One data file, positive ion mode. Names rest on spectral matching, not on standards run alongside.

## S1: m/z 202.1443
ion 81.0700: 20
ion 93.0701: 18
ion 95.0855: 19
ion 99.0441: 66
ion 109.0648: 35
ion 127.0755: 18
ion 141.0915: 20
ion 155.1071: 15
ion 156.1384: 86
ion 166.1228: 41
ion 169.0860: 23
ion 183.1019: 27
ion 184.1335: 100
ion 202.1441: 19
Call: C10H20NO3+; most likely C10H19NO3 as [M+H]+. No structure assigned. Retention time: 1.9 min.
Peak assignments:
  202.1441: C10H20NO3+ (precursor)
  184.1335: C10H18NO2+ (H2O lost)
  166.1228: C10H16NO+ (2 H2O lost)
  156.1384: C9H18NO+ (CH2O2 lost)
  155.1071: C9H15O2+ (CH5NO lost)
  141.0915: C8H13O2+ (C2H7NO lost)
  127.0755: C7H11O2+ (C3H9NO lost)
  109.0648: C7H9O+ (C3H11NO2 lost)
  99.0441: C5H7O2+
  95.0855: C7H11+
  93.0701: C7H9+
  81.0700: C6H9+

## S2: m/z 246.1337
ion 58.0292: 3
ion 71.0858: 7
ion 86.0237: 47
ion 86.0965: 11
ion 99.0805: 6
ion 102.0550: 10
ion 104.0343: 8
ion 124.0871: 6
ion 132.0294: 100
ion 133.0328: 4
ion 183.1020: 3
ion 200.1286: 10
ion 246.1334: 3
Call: C11H20NO5+; most likely C11H19NO5 as [M+H]+. No structure assigned. Likely class: Carboxylic acids and derivatives. Retention time: 2.0 min.
Peak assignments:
  246.1334: C11H20NO5+ (precursor)
  200.1286: C10H18NO3+ (CH2O2 lost)
  132.0294: C4H6NO4+
  104.0343: C3H6NO3+
  102.0550: C4H8NO2+
  99.0805: C6H11O+
  86.0965: C5H12N+
  86.0237: C3H4NO2+
  71.0858: C5H11+
Candidates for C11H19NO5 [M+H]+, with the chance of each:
  CCCCCC(=O)CC(NCC(=O)O)C(=O)O (in silico), p=20%
  not listed, p=80%

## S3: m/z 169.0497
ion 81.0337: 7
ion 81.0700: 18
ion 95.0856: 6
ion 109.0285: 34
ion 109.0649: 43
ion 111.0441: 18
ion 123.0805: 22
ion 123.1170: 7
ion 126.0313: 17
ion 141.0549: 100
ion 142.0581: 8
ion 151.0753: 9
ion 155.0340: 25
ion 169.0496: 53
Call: C8H9O4+; most likely C8H8O4 as [M+H]+. No structure assigned. Retention time: 2.0 min.
Peak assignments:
  169.0496: C8H9O4+ (precursor)
  155.0340: C7H7O4+ (CH2 lost)
  141.0549: C7H9O3+ (CO lost)
  126.0313: C6H6O3+•
  111.0441: C6H7O2+ (C2H2O2 lost)
  109.0285: C6H5O2+ (C2H4O2 lost)
  81.0700: C6H9+ (C2O4 lost)
  81.0337: C5H5O+ (C3H4O3 lost)
Candidates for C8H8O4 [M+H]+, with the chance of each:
  2,6-Dimethoxyquinone, COC1=CC(=O)C=C(OC)C1=O, p=18%
  2,5-Dimethoxy-1,4-benzoquinone, COC1=CC(=O)C(OC)=CC1=O, p=14%
  4,5-dimethoxycyclohexa-3,5-diene-1,2-dione, COC1=CC(=O)C(=O)C=C1OC, p=5%
  3,5-dimethoxycyclohexa-3,5-diene-1,2-dione, COC1=CC(=O)C(=O)C(OC)=C1, p=4%
  not listed, p=59%

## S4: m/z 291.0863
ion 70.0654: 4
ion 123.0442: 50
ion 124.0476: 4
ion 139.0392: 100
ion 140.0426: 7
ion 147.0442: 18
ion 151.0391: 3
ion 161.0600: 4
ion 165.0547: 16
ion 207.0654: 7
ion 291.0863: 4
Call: Putatively epicatechin (C15H14O6, [M+H]+): Oc1cc(O)c2c(c1)OC(c1ccc(O)c(O)c1)C(O)C2 Could also be 3`,4,4`,5,7-Pentahydroxyflavan (Oc1cc(O)c2c(c1)OC(c1ccc(O)c(O)c1)CC2O). Class: Phenylpropanoids and polyketides > Flavonoids. Retention time: 2.0 min.
Peak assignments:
  291.0863: C15H15O6+ (precursor)
  207.0654: C11H11O4+ (C4H4O2 lost)
  165.0547: C9H9O3+
  161.0600: C10H9O2+
  151.0391: C8H7O3+
  147.0442: C9H7O2+
  139.0392: C7H7O3+
  123.0442: C7H7O2+

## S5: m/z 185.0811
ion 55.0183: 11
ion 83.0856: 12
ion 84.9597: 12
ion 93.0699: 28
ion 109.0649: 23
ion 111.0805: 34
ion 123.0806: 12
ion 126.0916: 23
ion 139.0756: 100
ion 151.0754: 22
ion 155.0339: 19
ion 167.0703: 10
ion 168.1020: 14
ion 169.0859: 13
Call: The ion is C9H13O4+. Retention time: 2.0 min.
Peak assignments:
  167.0703: C9H11O3+ (H2O lost)
  155.0339: C7H7O4+ (C2H6 lost)
  139.0756: C8H11O2+ (CH2O2 lost)
  123.0806: C8H11O+ (CH2O3 lost)
  111.0805: C7H11O+ (C2H2O3 lost)
  109.0649: C7H9O+ (C2H4O3 lost)
  93.0699: C7H9+ (C2H4O4 lost)
  83.0856: C6H11+
  55.0183: C3H3O+

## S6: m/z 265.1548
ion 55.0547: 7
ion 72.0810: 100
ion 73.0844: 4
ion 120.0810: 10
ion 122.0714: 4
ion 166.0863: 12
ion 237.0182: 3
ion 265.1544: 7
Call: Level 2: Valylphenylalanine | C14H20N2O3 | [M+H]+ | CC(C)C(N)C(=O)NC(Cc1ccccc1)C(=O)O. Class: Organic acids and derivatives / Carboxylic acids and derivatives. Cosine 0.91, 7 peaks. Retention time: 2.0 min.
Peak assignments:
  265.1544: C14H21N2O3+ (precursor)
  166.0863: C9H12NO2+ (*NC(Cc1ccccc1)C(=O)O)
  120.0810: C8H10N+ phenylalanine immonium
  72.0810: C4H10N+ valine immonium
  55.0547: C4H7+

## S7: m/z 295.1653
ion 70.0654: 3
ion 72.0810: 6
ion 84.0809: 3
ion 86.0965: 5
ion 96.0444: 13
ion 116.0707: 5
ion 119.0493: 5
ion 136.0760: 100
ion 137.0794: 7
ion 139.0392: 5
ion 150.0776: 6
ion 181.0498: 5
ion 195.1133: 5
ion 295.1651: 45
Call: Tentative: H-Tyr-Leu-OH (C15H22N2O4, [M+H]+), CC(C)CC(NC(=O)C(N)Cc1ccc(O)cc1)C(=O)O, or a close isomer. Alternative with the same formula: H-Tyr-Ile-OH (CCC(C)C(NC(=O)C(N)Cc1ccc(O)cc1)C(=O)O). Class: Carboxylic acids and derivatives. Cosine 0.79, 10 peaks. Retention time: 2.0 min.
Peak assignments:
  295.1651: C15H23N2O4+ (precursor)
  136.0760: C8H10NO+
  119.0493: C8H7O+
  86.0965: C5H12N+

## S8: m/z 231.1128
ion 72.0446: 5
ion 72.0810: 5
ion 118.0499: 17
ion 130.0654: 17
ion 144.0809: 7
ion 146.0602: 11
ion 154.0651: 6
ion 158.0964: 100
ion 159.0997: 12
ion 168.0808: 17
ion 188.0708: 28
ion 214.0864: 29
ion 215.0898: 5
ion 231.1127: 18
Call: Tetrahydroharman-3-carboxylic acid, C13H14N2O2, [M+H]+, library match (level 2). SMILES CC1NC(C(=O)O)Cc2c1[nH]c1ccccc21. Class: Alkaloids and derivatives > Harmala alkaloids. Retention time: 2.1 min.
Peak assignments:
  231.1127: C13H15N2O2+ (precursor)
  214.0864: C13H12NO2+ (NH3 lost)
  188.0708: C11H10NO2+ (C2H5N lost)
  168.0808: C12H10N+ (CH5NO2 lost)
  158.0964: C11H12N+ (C2H3NO2 lost)
  154.0651: C11H8N+ (C2H7NO2 lost)
  146.0602: C9H8NO+ (C4H7NO lost)
  144.0809: C10H10N+ (C3H5NO2 lost)
  130.0654: C9H8N+ indolylmethyl (quinolinium)
